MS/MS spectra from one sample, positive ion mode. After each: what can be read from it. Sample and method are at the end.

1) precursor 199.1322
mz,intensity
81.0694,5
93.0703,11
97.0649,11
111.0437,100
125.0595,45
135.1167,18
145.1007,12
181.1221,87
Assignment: Ion formula C11H19O3+; adduct and structure open. Retention 526 s.

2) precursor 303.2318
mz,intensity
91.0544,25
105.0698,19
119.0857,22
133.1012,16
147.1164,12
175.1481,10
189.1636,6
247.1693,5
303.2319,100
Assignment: Peaks explained: 119.0857 C9H11+, 105.0698 C8H9+, 91.0544 C7H7+. Ion formula C20H31O2+; adduct and structure open. Retention 901 s.

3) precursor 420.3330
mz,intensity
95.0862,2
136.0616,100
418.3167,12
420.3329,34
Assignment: Ion formula C23H42N5O2+; adduct and structure open. This ion alone may not settle the call. Retention 902 s.

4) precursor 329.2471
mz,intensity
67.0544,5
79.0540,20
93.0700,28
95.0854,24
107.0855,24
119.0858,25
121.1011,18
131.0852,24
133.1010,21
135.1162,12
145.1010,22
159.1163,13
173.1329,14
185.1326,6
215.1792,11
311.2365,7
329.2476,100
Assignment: Fragment formulas: 145.1010 C11H13+, 131.0852 C10H11+, 119.0858 C9H11+, 107.0855 C8H11+, 95.0854 C7H11+, 93.0700 C7H9+. C22H32O2, [M+H]+: FA 22:6 or an isomer (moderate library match). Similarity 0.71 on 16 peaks. Retention 940 s.

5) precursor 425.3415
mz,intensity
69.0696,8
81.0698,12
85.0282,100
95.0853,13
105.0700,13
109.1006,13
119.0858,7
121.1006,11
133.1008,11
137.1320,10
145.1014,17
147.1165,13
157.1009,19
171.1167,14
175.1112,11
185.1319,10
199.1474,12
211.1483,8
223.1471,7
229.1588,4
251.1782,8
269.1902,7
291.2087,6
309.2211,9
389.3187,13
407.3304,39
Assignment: Ion formula C29H45O2+; adduct and structure open. Class: Steroids and steroid derivatives. Retention 954 s.

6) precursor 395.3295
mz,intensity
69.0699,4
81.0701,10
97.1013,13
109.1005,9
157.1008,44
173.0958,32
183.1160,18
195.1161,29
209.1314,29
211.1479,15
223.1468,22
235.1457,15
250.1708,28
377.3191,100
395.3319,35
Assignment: Peaks explained: 377.3191 C28H41+, 157.1008 C12H13+. Ion formula C28H43O+; adduct and structure open. Retention 974 s.

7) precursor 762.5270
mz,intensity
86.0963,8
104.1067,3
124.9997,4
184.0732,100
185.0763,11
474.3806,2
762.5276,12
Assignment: Main product ions: 124.9997 C2H6O4P+, 86.0963 C5H12N+. Ion C40H77NO10P+, likely [M+H]+ of C40H76NO10P; structure open. Retention 1022 s.

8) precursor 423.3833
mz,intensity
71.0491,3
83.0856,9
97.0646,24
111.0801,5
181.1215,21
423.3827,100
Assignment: Main product ions: 181.1215 C11H17O2+, 111.0801 C7H11O+, 97.0646 C6H9O+, 83.0856 C6H11+, 71.0491 C4H7O+. Formula only (level 4): ion C27H51O3+; adduct uncertain. Retention 1157 s.

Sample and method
Sample origin: Orbicella faveolata
MS platform: impact II
Preparation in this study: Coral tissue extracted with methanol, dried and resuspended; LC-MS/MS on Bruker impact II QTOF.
Health: healthy (SCTLD absent)
Setting: ECA
Material: coral tissue extract
Treatment: amoxicillin and epoxy
Time: Fall
Project: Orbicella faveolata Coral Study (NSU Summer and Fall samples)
